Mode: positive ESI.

{"SpectrumId": "F1", "SelectedIonMz": 279.1710, "PrecursorCharge": "1+", "peaks": [[58.0654, 15, "C3H8N+"], [81.0699, 11, "C6H9+"], [86.0964, 25, "C5H12N+"], [120.0808, 100, "C8H10N+"], [123.1168, 15, "C9H15+"], [171.1254, 31], [202.1074, 9], [217.0812, 8], [249.1072, 8], [279.1686, 8, "C15H23N2O3+ precursor"]]}
Interpretation: Ion C15H23N2O3+, likely [M+H]+ of C15H22N2O3; structure open. Class: Carboxylic acids and derivatives. Estimated probability 0.99. Eluted at 2.9 min.

{"SpectrumId": "F2", "SelectedIonMz": 235.0603, "PrecursorCharge": "1+", "peaks": [[175.0754, 5], [185.0599, 3], [189.0547, 45, "C11H9O3+ (loss of CH2O2)"], [189.0905, 6], [191.0704, 4], [193.0496, 3], [217.0497, 100, "C12H9O4+ (loss of H2O)"], [217.0827, 16], [218.0530, 6], [235.0596, 13, "C12H11O5+ precursor"]]}
Interpretation: Ion C12H11O5+, likely [M+H]+ of C12H10O5; structure open. Estimated probability 0.94. Eluted at 3.0 min.
Candidates for C12H10O5 [M+H]+, with the chance of each: Cc1cc(=O)c2c(CC(=O)O)cc(O)cc2o1, p=0.12; Anhydrobrazilic Acid, COc1ccc2c(=O)c(CC(=O)O)coc2c1, p=0.08; 6-acetyl-5,7-dihydroxy-2-methylchromen-4-one, CC(=O)c1c(O)cc2oc(C)cc(=O)c2c1O, p=0.04; not listed, p=0.76

{"SpectrumId": "F3", "SelectedIonMz": 265.1071, "PrecursorCharge": "1+", "peaks": [[123.1169, 15], [135.0441, 17, "C8H7O2+"], [145.0649, 42, "C10H9O+"], [147.0442, 51, "C9H7O2+"], [149.0599, 27, "C9H9O2+"], [159.0805, 40, "C11H11O+"], [163.0754, 18, "C10H11O2+"], [187.0755, 100, "C12H11O2+ (loss of C2H6O3)"], [205.0860, 30, "C12H13O3+ (loss of C2H4O2)"], [265.1061, 32, "C14H17O5+ precursor"]]}
Interpretation: The ion is C14H17O5+. Estimated probability 1.00. Eluted at 3.0 min.

{"SpectrumId": "F4", "SelectedIonMz": 229.0862, "PrecursorCharge": "1+", "peaks": [[159.0805, 22, "C11H11O+ (loss of C3H2O2)"], [187.0755, 100, "C12H11O2+ (loss of C2H2O)"], [188.0790, 7], [229.0858, 39, "C14H13O3+ precursor"]]}
Interpretation: The ion is C14H13O3+. Estimated probability 1.00. Eluted at 3.0 min.

{"SpectrumId": "F5", "SelectedIonMz": 373.1972, "PrecursorCharge": "1+", "peaks": [[72.0808, 15, "C4H10N+"], [84.0808, 13, "C5H10N+"], [146.0812, 12, "C6H12NO3+"], [200.1283, 17, "C10H18NO3+"], [218.1387, 39, "C10H20NO4+"], [225.1598, 34, "C12H21N2O2+"], [246.1337, 18, "C11H20NO5+"], [253.1547, 33, "C13H21N2O3+"], [345.2019, 29, "C16H29N2O6+ (loss of CO)"], [373.1967, 100, "C17H29N2O7+ precursor"]]}
Interpretation: Ion C17H29N2O7+, likely [M+H]+ of C17H28N2O7; structure open. Estimated probability 0.85. Eluted at 3.1 min.

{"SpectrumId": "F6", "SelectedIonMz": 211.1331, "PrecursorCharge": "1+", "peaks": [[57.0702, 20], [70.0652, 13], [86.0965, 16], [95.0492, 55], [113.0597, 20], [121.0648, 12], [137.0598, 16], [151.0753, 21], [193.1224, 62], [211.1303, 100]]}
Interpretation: Not annotated. Eluted at 3.1 min.

{"SpectrumId": "F7", "SelectedIonMz": 278.1021, "PrecursorCharge": "1+", "peaks": [[58.0655, 23, "C3H8N+"], [81.0700, 18, "C6H9+"], [123.1169, 26], [135.0442, 23, "C8H7O2+"], [171.1255, 54], [188.0707, 40, "C11H10NO2+ (loss of C3H6O3)"], [206.0814, 99, "C11H12NO3+ (loss of C3H4O2)"], [232.0970, 26, "C13H14NO3+ (loss of CH2O2)"], [260.0920, 100, "C14H14NO4+ (loss of H2O)"], [278.1045, 26, "C14H16NO5+ precursor"]]}
Interpretation: The ion is C14H16NO5+. Estimated probability 0.99. Eluted at 3.1 min.

{"SpectrumId": "F8", "SelectedIonMz": 146.0602, "PrecursorCharge": "1+", "peaks": [[91.0543, 6, "C7H7+ (loss of C2HNO)"], [103.0543, 2], [117.0700, 4], [118.0652, 100, "C8H8N+ (loss of CO)"], [119.0494, 4], [119.0686, 6], [146.0600, 59, "C9H8NO+ precursor"]]}
Interpretation: The ion is C9H8NO+. Estimated probability 1.00. Eluted at 3.1 min.

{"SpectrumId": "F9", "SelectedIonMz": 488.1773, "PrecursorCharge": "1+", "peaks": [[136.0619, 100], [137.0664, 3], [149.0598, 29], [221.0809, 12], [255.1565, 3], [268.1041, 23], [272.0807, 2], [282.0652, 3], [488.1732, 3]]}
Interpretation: Unassigned. Eluted at 3.1 min.

{"SpectrumId": "F10", "SelectedIonMz": 303.0840, "PrecursorCharge": "1+", "peaks": [[113.0597, 2], [163.0365, 7, "C7H8NaO3+"], [165.0884, 11], [195.0990, 10], [205.0472, 58, "C9H10NaO4+ (loss of C5H6O2)"], [206.0549, 41, "C9H11NaO4+•"], [207.0582, 2], [303.0838, 100, "C14H16NaO6+ precursor"]]}
Interpretation: Ion C14H16NaO6+, likely [M+Na]+ of C14H16O6; structure open. Estimated probability 0.99. Eluted at 3.1 min.
Candidates for C14H16O6 [M+Na]+, with the chance of each: COc1cc(C(C)(O)C2OC(=O)C=C2C)oc(=O)c1C (in silico), p=0.14; COC1=CC(=O)OC2(C)C1C1C(OC)=CC(=O)OC12C, p=0.04; not listed, p=0.82

{"SpectrumId": "F11", "SelectedIonMz": 299.1126, "PrecursorCharge": "1+", "peaks": [[169.0496, 9, "C8H9O4+"], [183.0653, 100, "C9H11O4+"], [184.0695, 11], [197.0810, 26, "C10H13O4+"], [205.0860, 13, "C12H13O3+ (loss of C2H6O4)"], [221.0808, 12, "C12H13O4+ (loss of C2H6O3)"], [249.0760, 13, "C13H13O5+ (loss of CH6O2)"], [267.0867, 8, "C13H15O6+ (loss of CH4O)"], [281.1022, 37, "C14H17O6+ (loss of H2O)"], [299.1130, 33, "C14H19O7+ precursor"]]}
Interpretation: The ion is C14H19O7+. Estimated probability 1.00. Eluted at 3.1 min.

{"SpectrumId": "F12", "SelectedIonMz": 195.1382, "PrecursorCharge": "1+", "peaks": [[81.0699, 68, "C6H9+"], [93.0699, 19, "C7H9+"], [131.0856, 18, "C10H11+ (loss of C2H8O2)"], [133.1012, 16, "C10H13+ (loss of C2H6O2)"], [135.0441, 31], [135.1169, 29, "C10H15+ (loss of C2H4O2)"], [159.1169, 100, "C12H15+ (loss of 2 H2O)"], [165.0884, 22], [177.1275, 53, "C12H17O+ (loss of H2O)"], [195.1381, 67, "C12H19O2+ precursor"]]}
Interpretation: The ion is C12H19O2+. Estimated probability 1.00. Eluted at 3.2 min.

{"SpectrumId": "F13", "SelectedIonMz": 203.0704, "PrecursorCharge": "1+", "peaks": [[129.0700, 6, "C10H9+ (loss of C2H2O3)"], [133.0649, 11, "C9H9O+ (loss of C3H2O2)"], [147.0805, 32, "C10H11O+ (loss of C2O2)"], [157.0649, 25, "C11H9O+ (loss of CH2O2)"], [160.0519, 11, "C10H8O2+•"], [161.0598, 25, "C10H9O2+ (loss of C2H2O)"], [175.0755, 73, "C11H11O2+ (loss of CO)"], [185.0597, 74, "C12H9O2+ (loss of H2O)"], [186.0636, 6], [203.0703, 100, "C12H11O3+ precursor"]]}
Interpretation: The ion is C12H11O3+. Estimated probability 1.00. Eluted at 3.2 min.

{"SpectrumId": "F14", "SelectedIonMz": 583.1788, "PrecursorCharge": "1+", "peaks": [[205.0473, 29, "C9H10NaO4+"], [206.0549, 17, "C9H11NaO4+•"], [303.0839, 100, "C14H16NaO6+"], [304.0873, 8]]}
Interpretation: The ion is C28H32NaO12+. Estimated probability 0.99. Eluted at 3.2 min.

{"SpectrumId": "F15", "SelectedIonMz": 177.1276, "PrecursorCharge": "1+", "peaks": [[81.0699, 16, "C6H9+ (loss of C6H8O)"], [105.0699, 31, "C8H9+ (loss of C4H8O)"], [117.0699, 27, "C9H9+ (loss of C3H8O)"], [131.0492, 27], [131.0856, 35, "C10H11+ (loss of C2H6O)"], [133.0648, 48, "C9H9O+ (loss of C3H8)"], [133.1012, 25, "C10H13+ (loss of C2H4O)"], [149.0597, 15], [159.1168, 100, "C12H15+ (loss of H2O)"], [177.1273, 40, "C12H17O+ precursor"]]}
Interpretation: The ion is C12H17O+. Estimated probability 1.00. Co-elutes with F12, which gives this ion as a fragment: possibly formed in the source. Eluted at 3.2 min.

{"SpectrumId": "F16", "SelectedIonMz": 245.0810, "PrecursorCharge": "1+", "peaks": [[70.0652, 15], [98.0601, 4], [120.0808, 17], [129.0699, 3], [157.0648, 19, "C11H9O+ (loss of C3H4O3)"], [159.0804, 5, "C11H11O+ (loss of C3H2O3)"], [185.0597, 100, "C12H9O2+ (loss of C2H4O2)"], [186.0631, 6], [187.0753, 10, "C12H11O2+ (loss of C2H2O2)"], [203.0703, 38, "C12H11O3+ (loss of C2H2O)"]]}
Interpretation: Ion C14H13O4+; neutral C14H12O4, RDBE 9; structure open. Eluted at 3.2 min.

{"SpectrumId": "F17", "SelectedIonMz": 285.1335, "PrecursorCharge": "1+", "peaks": [[139.0390, 44, "C7H7O3+"], [141.0547, 15, "C7H9O3+"], [181.0859, 25, "C10H13O3+"], [183.0653, 21, "C9H11O4+"], [191.1068, 17, "C12H15O2+ (loss of C2H6O4)"], [207.1016, 22, "C12H15O3+ (loss of C2H6O3)"], [219.1016, 22, "C13H15O3+ (loss of CH6O3)"], [237.1121, 100, "C13H17O4+ (loss of CH4O2)"], [267.1222, 14, "C14H19O5+ (loss of H2O)"], [285.1324, 22, "C14H21O6+ precursor"]]}
Interpretation: Ion C14H21O6+, likely [M+H]+ of C14H20O6; structure open. Estimated probability 0.99. Eluted at 3.2 min.

{"SpectrumId": "F18", "SelectedIonMz": 211.1330, "PrecursorCharge": "1+", "peaks": [[57.0702, 23, "C4H9+"], [67.0544, 13, "C5H7+"], [70.0652, 10], [86.0964, 12], [95.0492, 100, "C6H7O+"], [133.1012, 9, "C10H13+ (loss of C2H6O3)"], [147.1168, 9, "C11H15+ (loss of CH2O2 + H2O)"], [170.0814, 9], [175.1118, 13, "C12H15O+ (loss of 2 H2O)"], [193.1222, 20, "C12H17O2+ (loss of H2O)"]]}
Interpretation: Precursor ion composition C12H19O3+; no structure assigned. Eluted at 3.2 min.

{"SpectrumId": "F19", "SelectedIonMz": 193.0862, "PrecursorCharge": "1+", "peaks": [[105.0699, 12, "C8H9+ (loss of C3H4O3)"], [133.0649, 100, "C9H9O+ (loss of C2H4O2)"], [133.1010, 10], [135.0804, 9, "C9H11O+ (loss of C2H2O2)"], [147.1169, 6], [151.0391, 12, "C8H7O3+ (loss of C3H6)"], [151.0753, 23, "C9H11O2+ (loss of C2H2O)"], [161.0597, 64, "C10H9O2+ (loss of CH4O)"], [175.1118, 17], [193.0860, 9, "C11H13O3+ precursor"]]}
Interpretation: The ion is C11H13O3+. Estimated probability 1.00. Eluted at 3.2 min.

{"SpectrumId": "F20", "SelectedIonMz": 263.0916, "PrecursorCharge": "1+", "peaks": [[61.0287, 100, "C2H5O2+"], [115.0390, 45, "C5H7O3+"], [131.0492, 17, "C9H7O+"], [147.0441, 32, "C9H7O2+"], [149.0234, 18, "C8H5O3+"], [149.0597, 16, "C9H9O2+"], [175.0754, 32, "C11H11O2+ (loss of C3H4O3)"], [203.0703, 45, "C12H11O3+ (loss of C2H4O2)"], [221.0809, 18, "C12H13O4+ (loss of C2H2O)"], [263.0917, 33, "C14H15O5+ precursor"]]}
Interpretation: The ion is C14H15O5+. Estimated probability 0.99. Eluted at 3.3 min.

{"SpectrumId": "F21", "SelectedIonMz": 118.0652, "PrecursorCharge": "1+", "peaks": [[53.0390, 8, "C4H5+ (loss of C4H3N)"], [55.0546, 3], [58.0654, 4], [72.0808, 32], [91.0543, 100, "C7H7+ (loss of HCN)"], [95.0491, 21], [100.1121, 3], [105.0450, 4], [115.0542, 4], [118.0652, 77, "C8H8N+ precursor"]]}
Interpretation: The ion is C8H8N+. Estimated probability 1.00. Eluted at 3.3 min.

{"SpectrumId": "F22", "SelectedIonMz": 281.1020, "PrecursorCharge": "1+", "peaks": [[123.0441, 4], [127.0754, 4], [141.0546, 5, "C7H9O3+"], [147.0441, 25, "C9H7O2+"], [151.0391, 4], [155.0703, 7, "C8H11O3+"], [183.0653, 100, "C9H11O4+ (loss of C5H6O2)"], [184.0715, 9], [239.0705, 6], [263.0918, 6, "C14H15O5+ (loss of H2O)"]]}
Interpretation: The ion is C14H17O6+. Estimated probability 1.00. Eluted at 3.3 min.

{"SpectrumId": "F23", "SelectedIonMz": 333.1881, "PrecursorCharge": "1+", "peaks": [[163.0727, 100, "C6H7N6+"], [165.0884, 53, "C6H9N6+"], [177.0884, 8, "C7H9N6+"], [195.0990, 63], [207.0990, 5], [225.1096, 50], [239.1252, 12, "C9H15N6O2+ (loss of C3H10O3)"], [241.1409, 5, "C9H17N6O2+ (loss of C3H8O3)"], [271.1515, 6, "C10H19N6O3+ (loss of C2H6O2)"], [301.1621, 4]]}
Interpretation: Ion C12H25N6O5+, likely [M+H]+ of C12H24N6O5; structure open. Estimated probability 0.98. Eluted at 3.3 min.
Candidates for C12H24N6O5 [M+H]+, with the chance of each: COCN(COC)c1nc(NCO)nc(N(COC)COC)n1, p=0.47; COCNc1nc(N(CO)COC)nc(N(COC)COC)n1, p=0.30; not listed, p=0.23

{"SpectrumId": "F24", "SelectedIonMz": 687.3501, "PrecursorCharge": "1+", "peaks": [[217.0809, 6, "C7H10N6NaO+"], [249.1069, 3], [261.1071, 3], [263.1227, 4, "C9H16N6NaO2+"], [293.1332, 100], [294.1362, 6], [325.1593, 20], [355.1699, 62, "C12H24N6NaO5+"], [356.1725, 5]]}
Interpretation: Ion C24H48N12NaO10+, likely [2M+Na]+ of C12H24N6O5; structure open. This ion alone may not settle the call. Estimated probability 0.91. Eluted at 3.3 min.

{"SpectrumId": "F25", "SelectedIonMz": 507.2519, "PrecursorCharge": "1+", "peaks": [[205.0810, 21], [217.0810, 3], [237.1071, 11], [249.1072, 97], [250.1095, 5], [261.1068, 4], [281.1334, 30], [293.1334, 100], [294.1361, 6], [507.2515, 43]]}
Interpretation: No annotation. Eluted at 3.3 min.

{"SpectrumId": "F26", "SelectedIonMz": 229.1436, "PrecursorCharge": "1+", "peaks": [[67.0544, 50, "C5H7+"], [69.0700, 22, "C5H9+"], [97.0648, 16, "C6H9O+"], [109.1012, 100, "C8H13+"], [139.0754, 31, "C8H11O2+ (loss of C4H10O2)"], [173.1174, 38, "C9H17O3+ (loss of C3H4O)"], [193.1225, 20, "C12H17O2+ (loss of 2 H2O)"], [211.1327, 16, "C12H19O3+ (loss of H2O)"], [212.0706, 16], [229.1434, 71, "C12H21O4+ precursor"]]}
Interpretation: Ion C12H21O4+, likely [M+H]+ of C12H20O4; structure open. Estimated probability 0.90. Eluted at 3.4 min.

{"SpectrumId": "F27", "SelectedIonMz": 269.1382, "PrecursorCharge": "1+", "peaks": [[83.0492, 11, "C5H7O+"], [97.0649, 7, "C6H9O+"], [139.0391, 19, "C7H7O3+"], [163.0728, 19], [177.0885, 20], [207.0999, 6], [209.1173, 100, "C12H17O3+ (loss of C2H4O2)"], [210.1207, 8], [251.1280, 22, "C14H19O4+ (loss of H2O)"], [269.1367, 9, "C14H21O5+ precursor"]]}
Interpretation: Ion C14H21O5+, likely [M+H]+ of C14H20O5; structure open. Estimated probability 0.99. Eluted at 3.4 min.

{"SpectrumId": "F28", "SelectedIonMz": 363.1989, "PrecursorCharge": "1+", "peaks": [[163.0727, 100, "C6H7N6+"], [177.0884, 64, "C7H9N6+"], [207.0990, 91], [208.1022, 4], [225.1096, 14], [239.1252, 26], [255.1203, 11], [269.1358, 33, "C10H17N6O3+ (loss of C3H10O3)"], [283.1515, 7, "C11H19N6O3+ (loss of C2H8O3)"], [287.1465, 4, "C10H19N6O4+ (loss of C3H8O2)"]]}
Interpretation: Ion C13H27N6O6+, likely [M+H]+ of C13H26N6O6; structure open. Estimated probability 0.93. Eluted at 3.4 min.
Candidates for C13H26N6O6 [M+H]+, with the chance of each: COCN(CO)c1nc(N(CO)COC)nc(N(COC)COC)n1, p=0.46; COCN(COC)c1nc(N(CO)CO)nc(N(COC)COC)n1, p=0.23; not listed, p=0.31

{"SpectrumId": "F29", "SelectedIonMz": 336.1442, "PrecursorCharge": "1+", "peaks": [[100.0757, 21, "C5H10NO+"], [101.0598, 15, "C5H9O2+"], [147.0441, 33, "C9H7O2+"], [148.0392, 34, "C8H6NO2+"], [201.0547, 16, "C12H9O3+"], [230.0813, 50, "C13H12NO3+"], [248.0919, 100, "C13H14NO4+ (loss of C4H8O2)"], [274.1076, 18, "C15H16NO4+ (loss of C2H6O2)"], [318.1335, 83, "C17H20NO5+ (loss of H2O)"], [336.1450, 20, "C17H22NO6+ precursor"]]}
Interpretation: Ion C17H22NO6+, likely [M+H]+ of C17H21NO6; structure open. Estimated probability 0.90. Eluted at 3.4 min.

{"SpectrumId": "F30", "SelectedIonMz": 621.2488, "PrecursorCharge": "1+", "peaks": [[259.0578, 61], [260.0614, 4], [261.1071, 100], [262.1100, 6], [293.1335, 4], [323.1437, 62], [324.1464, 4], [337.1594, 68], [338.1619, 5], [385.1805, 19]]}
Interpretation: Not annotated. Eluted at 3.4 min.

{"SpectrumId": "F31", "SelectedIonMz": 267.1231, "PrecursorCharge": "1+", "peaks": [[133.0648, 6, "C9H9O+"], [135.0441, 100, "C8H7O2+"], [136.0475, 5], [145.0648, 9, "C10H9O+"], [147.0804, 6, "C10H11O+"], [161.0960, 8, "C11H13O+"], [171.0804, 4, "C12H11O+ (loss of C2H8O4)"], [177.0546, 9, "C10H9O3+ (loss of C4H10O2)"], [189.0910, 17, "C12H13O2+ (loss of C2H6O3)"], [249.1125, 6, "C14H17O4+ (loss of H2O)"]]}
Interpretation: The ion is C14H19O5+. Estimated probability 0.99. Eluted at 3.4 min.

{"SpectrumId": "F32", "SelectedIonMz": 161.1326, "PrecursorCharge": "1+", "peaks": [[67.0544, 10, "C5H7+ (loss of C7H10)"], [79.0543, 8, "C6H7+ (loss of C6H10)"], [81.0699, 14, "C6H9+ (loss of C6H8)"], [91.0542, 19, "C7H7+ (loss of C5H10)"], [93.0699, 13, "C7H9+ (loss of C5H8)"], [95.0855, 8, "C7H11+ (loss of C5H6)"], [105.0699, 26, "C8H9+ (loss of C4H8)"], [119.0856, 34, "C9H11+ (loss of C3H6)"], [133.1012, 28, "C10H13+ (loss of C2H4)"], [161.1324, 100, "C12H17+ precursor"]]}
Interpretation: The ion is C12H17+. Estimated probability 0.99. Eluted at 3.5 min.

{"SpectrumId": "F33", "SelectedIonMz": 261.0759, "PrecursorCharge": "1+", "peaks": [[187.0754, 13, "C12H11O2+ (loss of C2H2O3)"], [189.0910, 7, "C12H13O2+ (loss of C2O3)"], [199.0755, 7, "C13H11O2+ (loss of CH2O3)"], [215.0703, 20, "C13H11O3+ (loss of CH2O2)"], [217.0860, 100, "C13H13O3+ (loss of CO2)"], [218.0893, 7], [219.0650, 6, "C12H11O4+ (loss of C2H2O)"], [233.0808, 37, "C13H13O4+ (loss of CO)"], [243.0653, 31, "C14H11O4+ (loss of H2O)"], [261.0756, 96, "C14H13O5+ precursor"]]}
Interpretation: The ion is C14H13O5+. Estimated probability 1.00. Eluted at 3.5 min.

{"SpectrumId": "F34", "SelectedIonMz": 227.1277, "PrecursorCharge": "1+", "peaks": [[95.0492, 11, "C6H7O+"], [136.0475, 11], [139.0391, 17, "C7H7O3+ (loss of C5H12O)"], [139.0754, 17, "C8H11O2+ (loss of C4H8O2)"], [149.0962, 10, "C10H13O+ (loss of C2H6O3)"], [165.0887, 8], [167.0703, 22, "C9H11O3+ (loss of C3H8O)"], [199.0755, 36], [209.1173, 100, "C12H17O3+ (loss of H2O)"], [227.1272, 21, "C12H19O4+ precursor"]]}
Interpretation: Ion C12H19O4+, likely [M+H]+ of C12H18O4; structure open. Class: Pyrans. Estimated probability 0.95. Eluted at 3.5 min.
Candidates for C12H18O4 [M+H]+, with the chance of each: Scopupyrone, COc1cc(C(C)CC(C)O)oc(=O)c1C, p=0.31; not listed, p=0.69

{"SpectrumId": "F35", "SelectedIonMz": 100.0758, "PrecursorCharge": "1+", "peaks": [[53.0389, 1], [55.0546, 32, "C4H7+ (loss of CH3NO)"], [57.0702, 31, "C4H9+ (loss of HNCO)"], [58.0290, 1, "C2H4NO+ (loss of C3H6)"], [69.0336, 1], [72.0808, 2, "C4H10N+ (loss of CO)"], [82.0651, 1], [83.0491, 32, "C5H7O+ (loss of NH3)"], [84.0524, 1], [100.0756, 100, "C5H10NO+ precursor"]]}
Interpretation: The ion is C5H10NO+. Estimated probability 1.00. Eluted at 3.5 min.

{"SpectrumId": "F36", "SelectedIonMz": 195.0654, "PrecursorCharge": "1+", "peaks": [[69.0700, 26], [81.0699, 21, "C6H9+"], [121.0648, 35, "C8H9O+ (loss of C2H2O3)"], [133.0648, 7, "C9H9O+ (loss of CH2O3)"], [135.0441, 30, "C8H7O2+ (loss of C2H4O2)"], [149.0597, 100, "C9H9O2+ (loss of CH2O2)"], [159.1168, 6], [165.0883, 10], [177.1271, 7], [178.0862, 6]]}
Interpretation: Ion C10H11O4+, likely [M+H]+ of C10H10O4; structure open. Estimated probability 0.88. Eluted at 3.5 min.

{"SpectrumId": "F37", "SelectedIonMz": 187.0755, "PrecursorCharge": "1+", "peaks": [[57.0702, 7], [102.0550, 6], [102.0914, 7], [131.0856, 15, "C10H11+ (loss of C2O2)"], [141.0699, 7, "C11H9+ (loss of CH2O2)"], [144.0569, 21, "C10H8O+•"], [145.0648, 72, "C10H9O+ (loss of C2H2O)"], [159.0804, 57, "C11H11O+ (loss of CO)"], [169.0644, 6, "C12H9O+ (loss of H2O)"], [187.0754, 100, "C12H11O2+ precursor"]]}
Interpretation: The ion is C12H11O2+. Possibly formed in the source. Estimated probability 1.00. Eluted at 3.5 min.

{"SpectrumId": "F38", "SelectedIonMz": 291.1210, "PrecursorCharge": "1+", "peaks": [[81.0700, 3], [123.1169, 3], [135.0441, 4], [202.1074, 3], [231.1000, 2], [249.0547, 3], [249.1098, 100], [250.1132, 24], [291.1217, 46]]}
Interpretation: Unassigned. Eluted at 3.5 min.

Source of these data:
Sample origin: Alternaria
Mass spectrometer: Q Exactive
Study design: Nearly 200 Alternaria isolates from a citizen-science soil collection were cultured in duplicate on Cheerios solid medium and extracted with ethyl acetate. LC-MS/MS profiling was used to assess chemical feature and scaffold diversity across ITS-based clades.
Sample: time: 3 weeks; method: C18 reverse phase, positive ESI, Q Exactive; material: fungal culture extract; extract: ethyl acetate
Dataset: Chemical and Genetic Fungal Diversity
Keywords: LCMS, ALTERNARIA
